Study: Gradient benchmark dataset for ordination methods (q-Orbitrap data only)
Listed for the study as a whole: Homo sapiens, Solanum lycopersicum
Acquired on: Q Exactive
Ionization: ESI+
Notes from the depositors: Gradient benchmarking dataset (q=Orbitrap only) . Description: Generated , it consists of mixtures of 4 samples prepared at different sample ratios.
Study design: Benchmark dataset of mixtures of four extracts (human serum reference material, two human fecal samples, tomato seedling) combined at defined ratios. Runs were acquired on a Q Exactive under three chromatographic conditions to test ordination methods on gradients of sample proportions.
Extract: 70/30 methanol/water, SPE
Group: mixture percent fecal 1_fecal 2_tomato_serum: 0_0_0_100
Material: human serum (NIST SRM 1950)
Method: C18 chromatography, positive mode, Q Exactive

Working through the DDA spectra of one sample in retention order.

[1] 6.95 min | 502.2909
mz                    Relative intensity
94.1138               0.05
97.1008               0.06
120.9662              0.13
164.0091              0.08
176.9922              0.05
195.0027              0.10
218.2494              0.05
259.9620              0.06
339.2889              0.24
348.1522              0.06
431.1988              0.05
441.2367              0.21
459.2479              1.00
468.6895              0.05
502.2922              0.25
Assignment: C23H46NO7P, seen as [M+Na]+: LPE 18:1.
Peak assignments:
- 164.0091 C2H8NNaO4P+
- 176.9922 C3H7NaO5P+
- 195.0027 C3H9NaO6P+
- 339.2889 C21H39O3+ loss of C2H7NNaO4P
- 441.2367 C21H39NaO6P+ loss of C2H7NO
- 459.2479 C21H41NaO7P+ loss of C2H5N
- 502.2922 C23H46NNaO7P+ precursor

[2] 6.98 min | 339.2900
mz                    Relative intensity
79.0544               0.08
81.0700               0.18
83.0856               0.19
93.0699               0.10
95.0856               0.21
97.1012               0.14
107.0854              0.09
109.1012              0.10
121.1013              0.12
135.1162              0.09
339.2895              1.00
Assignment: Composition C21H39O3+; not identified further.
Peak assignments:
- 79.0544 C6H7+
- 81.0700 C6H9+
- 83.0856 C6H11+
- 93.0699 C7H9+
- 95.0856 C7H11+
- 97.1012 C7H13+
- 107.0854 C8H11+
- 109.1012 C8H13+
- 121.1013 C9H13+
- 135.1162 C10H15+
- 339.2895 C21H39O3+ precursor

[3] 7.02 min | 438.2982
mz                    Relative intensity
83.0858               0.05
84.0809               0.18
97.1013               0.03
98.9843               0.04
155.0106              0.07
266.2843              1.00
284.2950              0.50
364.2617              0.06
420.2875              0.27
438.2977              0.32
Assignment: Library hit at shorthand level: LPE O-16:1 | C21H44NO6P | [M+H]+. The chain is known only by its carbons and double bonds. Class: ether lysophosphatidylethanolamine.
Peak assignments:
- 83.0858 C6H11+
- 84.0809 C5H10N+
- 97.1013 C7H13+
- 98.9843 H4O4P+
- 155.0106 C3H8O5P+
- 266.2843 C18H36N+ loss of C3H9O6P
- 284.2950 C18H38NO+ loss of C3H7O5P
- 364.2617 C18H39NO4P+ loss of C3H6O2
- 420.2875 C21H43NO5P+ loss of H2O
- 438.2977 C21H45NO6P+ precursor

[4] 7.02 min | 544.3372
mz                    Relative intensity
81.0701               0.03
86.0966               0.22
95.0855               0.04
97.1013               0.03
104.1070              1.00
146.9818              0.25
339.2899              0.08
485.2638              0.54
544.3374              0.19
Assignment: C26H52NO7P, seen as [M+Na]+: LPC 18:1. The chain is known only by its carbons and double bonds.
Peak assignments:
- 81.0701 C6H9+
- 86.0966 C5H12N+
- 95.0855 C7H11+
- 97.1013 C7H13+
- 104.1070 C5H14NO+
- 146.9818 C2H5NaO4P+
- 339.2899 C21H39O3+
- 485.2638 C23H43NaO7P+ loss of C3H9N
- 544.3374 C26H52NNaO7P+ precursor

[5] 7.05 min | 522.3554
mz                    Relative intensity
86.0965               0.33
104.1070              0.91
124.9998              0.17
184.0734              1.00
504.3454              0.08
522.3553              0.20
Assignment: Lipid: LPC 18:1 (C26H52NO7P, [M+H]+).
Peak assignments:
- 86.0965 C5H12N+
- 104.1070 C5H14NO+
- 124.9998 C2H6O4P+
- 184.0734 C5H15NO4P+
- 504.3454 C26H51NO6P+ loss of H2O
- 522.3553 C26H53NO7P+ precursor

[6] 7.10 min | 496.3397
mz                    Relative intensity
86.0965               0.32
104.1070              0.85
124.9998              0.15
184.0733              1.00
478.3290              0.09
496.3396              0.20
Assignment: LPC 16:0, C24H50NO7P, [M+H]+; lysophosphatidylcholine by its class-specific fragments.
Peak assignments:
- 86.0965 C5H12N+
- 104.1070 C5H14NO+
- 124.9998 C2H6O4P+
- 184.0733 C5H15NO4P+
- 478.3290 C24H49NO6P+ loss of H2O
- 496.3396 C24H51NO7P+ precursor

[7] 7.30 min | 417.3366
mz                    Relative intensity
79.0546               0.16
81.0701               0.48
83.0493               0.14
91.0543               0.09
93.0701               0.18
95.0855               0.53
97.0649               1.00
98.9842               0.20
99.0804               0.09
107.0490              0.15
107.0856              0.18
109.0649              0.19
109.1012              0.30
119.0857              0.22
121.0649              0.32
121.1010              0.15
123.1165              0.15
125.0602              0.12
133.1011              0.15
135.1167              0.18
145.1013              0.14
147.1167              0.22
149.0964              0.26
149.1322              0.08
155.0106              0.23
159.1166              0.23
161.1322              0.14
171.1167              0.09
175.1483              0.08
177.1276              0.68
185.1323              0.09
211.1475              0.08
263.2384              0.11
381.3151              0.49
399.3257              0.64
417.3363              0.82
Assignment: C27H45O3+; most likely C27H44O3 as [M+H]+. No structure assigned. Class: Steroids and steroid derivatives.
Ranked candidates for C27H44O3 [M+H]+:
- 7alpha,26-dihydroxycholest-4-en-3-one, CC(CO)CCCC(C)C1CCC2C3C(O)CC4=CC(=O)CCC4(C)C3CCC12C, p=25%
- 7alpha,25-dihydroxy-4-cholesten-3-one, CC(CCCC(C)(C)O)C1CCC2C3C(O)CC4=CC(=O)CCC4(C)C3CCC12C, p=5%
- CC12CCC(=O)C=C1CC(CCCCCCCO)C1C2CCC2(C)C1CCC2(C)O, p=4%
- 7alpha,24-dihydroxycholest-4-en-3-one, CC(C)C(O)CCC(C)C1CCC2C3C(O)CC4=CC(=O)CCC4(C)C3CCC12C, p=3%
- none of these, p=63%
Peak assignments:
- 79.0546 C6H7+
- 81.0701 C6H9+
- 83.0493 C5H7O+
- 91.0543 C7H7+
- 93.0701 C7H9+
- 95.0855 C7H11+
- 97.0649 C6H9O+
- 99.0804 C6H11O+
- 107.0490 C7H7O+
- 107.0856 C8H11+
- 109.0649 C7H9O+
- 109.1012 C8H13+
- 119.0857 C9H11+
- 121.0649 C8H9O+
- 121.1010 C9H13+
- 123.1165 C9H15+
- 125.0602 C7H9O2+
- 133.1011 C10H13+
- 135.1167 C10H15+
- 145.1013 C11H13+
- 147.1167 C11H15+
- 149.0964 C10H13O+
- 149.1322 C11H17+
- 159.1166 C12H15+
- 161.1322 C12H17+
- 171.1167 C13H15+
- 175.1483 C13H19+
- 177.1276 C12H17O+
- 185.1323 C14H17+
- 211.1475 C16H19+
- 381.3151 C27H41O+ loss of 2 H2O
- 399.3257 C27H43O2+ loss of H2O
- 417.3363 C27H45O3+ precursor

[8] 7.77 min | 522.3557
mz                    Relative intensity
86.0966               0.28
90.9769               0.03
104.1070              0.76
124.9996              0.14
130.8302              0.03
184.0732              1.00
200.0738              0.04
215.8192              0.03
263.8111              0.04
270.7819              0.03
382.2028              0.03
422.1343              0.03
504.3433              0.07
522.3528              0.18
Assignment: Lipid: LPC 18:1 (C26H52NO7P, [M+H]+).
Peak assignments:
- 86.0966 C5H12N+
- 104.1070 C5H14NO+
- 124.9996 C2H6O4P+
- 184.0732 C5H15NO4P+
- 504.3433 C26H51NO6P+ loss of H2O
- 522.3528 C26H53NO7P+ precursor

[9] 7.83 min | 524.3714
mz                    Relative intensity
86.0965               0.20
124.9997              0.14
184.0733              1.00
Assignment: Lipid: LPC 18:0 (C26H54NO7P, [M+H]+).
Peak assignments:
- 86.0965 C5H12N+
- 124.9997 C2H6O4P+
- 184.0733 C5H15NO4P+

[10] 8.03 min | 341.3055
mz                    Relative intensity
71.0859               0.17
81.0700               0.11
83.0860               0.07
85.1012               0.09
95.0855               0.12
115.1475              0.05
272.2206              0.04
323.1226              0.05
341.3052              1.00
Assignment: Composition C21H41O3+; not identified further. Class: Glycerolipids.
Peak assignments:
- 71.0859 C5H11+
- 81.0700 C6H9+
- 83.0860 C6H11+
- 85.1012 C6H13+
- 95.0855 C7H11+
- 115.1475 C8H19+
- 341.3052 C21H41O3+ precursor

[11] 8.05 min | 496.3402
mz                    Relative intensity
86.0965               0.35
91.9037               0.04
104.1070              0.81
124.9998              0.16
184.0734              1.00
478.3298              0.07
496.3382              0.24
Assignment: Level 3: LPC 16:0 | C24H50NO7P | [M+H]+. The spectrum gives chain length, not branching or attachment site.
Peak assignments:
- 86.0965 C5H12N+
- 104.1070 C5H14NO+
- 124.9998 C2H6O4P+
- 184.0734 C5H15NO4P+
- 478.3298 C24H49NO6P+ loss of H2O
- 496.3382 C24H51NO7P+ precursor

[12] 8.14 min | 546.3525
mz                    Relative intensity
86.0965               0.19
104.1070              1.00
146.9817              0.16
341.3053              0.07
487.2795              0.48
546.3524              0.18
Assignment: C26H54NO7P, seen as [M+Na]+: LPC 18:0. The spectrum gives chain length, not branching or attachment site. (lysophosphatidylcholine).
Peak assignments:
- 86.0965 C5H12N+
- 104.1070 C5H14NO+
- 146.9817 C2H5NaO4P+
- 341.3053 C21H41O3+
- 487.2795 C23H45NaO7P+ loss of C3H9N
- 546.3524 C26H54NNaO7P+ precursor

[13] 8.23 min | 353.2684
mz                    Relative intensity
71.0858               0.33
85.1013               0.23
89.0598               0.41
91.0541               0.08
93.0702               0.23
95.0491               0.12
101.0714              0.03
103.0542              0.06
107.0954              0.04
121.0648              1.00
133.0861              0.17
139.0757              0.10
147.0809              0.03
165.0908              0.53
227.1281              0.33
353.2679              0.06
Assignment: C21H37O4+; most likely C21H36O4 as [M+H]+. No structure assigned.
Ranked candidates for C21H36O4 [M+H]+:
- 2-[2-[2-(4-nonylphenoxy)ethoxy]ethoxy]ethanol, CCCCCCCCCc1ccc(OCCOCCOCCO)cc1, p=10%
- CCCCCCC(C)(C)c1ccc(OCCOCCOCCO)cc1, p=7%
- none of these, p=83%
Peak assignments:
- 71.0858 C5H11+
- 85.1013 C6H13+
- 91.0541 C7H7+
- 93.0702 C7H9+
- 95.0491 C6H7O+
- 103.0542 C8H7+
- 121.0648 C8H9O+
- 139.0757 C8H11O2+
- 165.0908 C10H13O2+ loss of C11H24O2
- 227.1281 C12H19O4+ loss of C9H18
- 353.2679 C21H37O4+ precursor

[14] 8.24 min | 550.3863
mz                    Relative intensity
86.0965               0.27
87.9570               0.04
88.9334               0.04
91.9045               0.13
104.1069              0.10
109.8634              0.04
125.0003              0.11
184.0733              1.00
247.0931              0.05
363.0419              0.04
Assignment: lysophosphatidylcholine; LPC 20:1; C28H56NO7P; [M+H]+. Double-bond position and branching are not determined.
Peak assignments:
- 86.0965 C5H12N+
- 104.1069 C5H14NO+
- 125.0003 C2H6O4P+
- 184.0733 C5H15NO4P+

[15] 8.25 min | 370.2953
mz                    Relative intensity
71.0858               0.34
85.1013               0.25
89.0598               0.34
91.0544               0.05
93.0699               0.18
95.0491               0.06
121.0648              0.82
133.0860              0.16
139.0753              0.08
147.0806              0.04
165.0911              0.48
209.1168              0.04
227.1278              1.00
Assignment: C21H40NO4+; most likely C21H36O4 as [M+NH4]+. No structure assigned.
Ranked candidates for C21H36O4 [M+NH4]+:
- CCCCCCC(C)(C)c1ccc(OCCOCCOCCO)cc1, p=29%
- none of these, p=71%
Peak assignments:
- 71.0858 C5H11+
- 85.1013 C6H13+
- 91.0544 C7H7+
- 93.0699 C7H9+
- 95.0491 C6H7O+
- 121.0648 C8H9O+
- 139.0753 C8H11O2+
- 165.0911 C10H13O2+
- 227.1278 C12H19O4+ loss of C9H21N

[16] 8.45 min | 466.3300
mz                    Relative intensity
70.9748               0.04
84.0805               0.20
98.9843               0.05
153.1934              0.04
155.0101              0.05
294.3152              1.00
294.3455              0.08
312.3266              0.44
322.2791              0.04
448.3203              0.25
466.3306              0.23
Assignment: C23H49NO6P+; most likely C23H48NO6P as [M+H]+. No structure assigned. Class: Glycerophospholipids.
Peak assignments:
- 84.0805 C5H10N+
- 98.9843 H4O4P+
- 155.0101 C3H8O5P+
- 294.3152 C20H40N+ loss of C3H9O6P
- 312.3266 C20H42NO+ loss of C3H7O5P
- 448.3203 C23H47NO5P+ loss of H2O
- 466.3306 C23H49NO6P+ precursor

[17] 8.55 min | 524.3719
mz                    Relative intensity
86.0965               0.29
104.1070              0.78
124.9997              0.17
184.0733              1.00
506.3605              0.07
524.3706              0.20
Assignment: Fragments are those of a lysophosphatidylcholine. Mass fits LPC 18:0, C26H54NO7P, as [M+H]+. The spectrum gives chain length, not branching or attachment site.
Peak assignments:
- 86.0965 C5H12N+
- 104.1070 C5H14NO+
- 124.9997 C2H6O4P+
- 184.0733 C5H15NO4P+
- 506.3605 C26H53NO6P+ loss of H2O
- 524.3706 C26H55NO7P+ precursor

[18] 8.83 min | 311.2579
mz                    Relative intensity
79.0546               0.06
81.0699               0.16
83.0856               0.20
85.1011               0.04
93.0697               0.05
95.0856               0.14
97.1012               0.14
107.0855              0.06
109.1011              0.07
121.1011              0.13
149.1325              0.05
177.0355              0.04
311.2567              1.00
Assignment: Composition C19H35O3+; not identified further. Class: Glycerolipids.
Peak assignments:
- 79.0546 C6H7+
- 81.0699 C6H9+
- 83.0856 C6H11+
- 85.1011 C6H13+
- 93.0697 C7H9+
- 95.0856 C7H11+
- 97.1012 C7H13+
- 107.0855 C8H11+
- 109.1011 C8H13+
- 121.1011 C9H13+ loss of C10H22O3
- 149.1325 C11H17+ loss of C8H18O3
- 311.2567 C19H35O3+ precursor
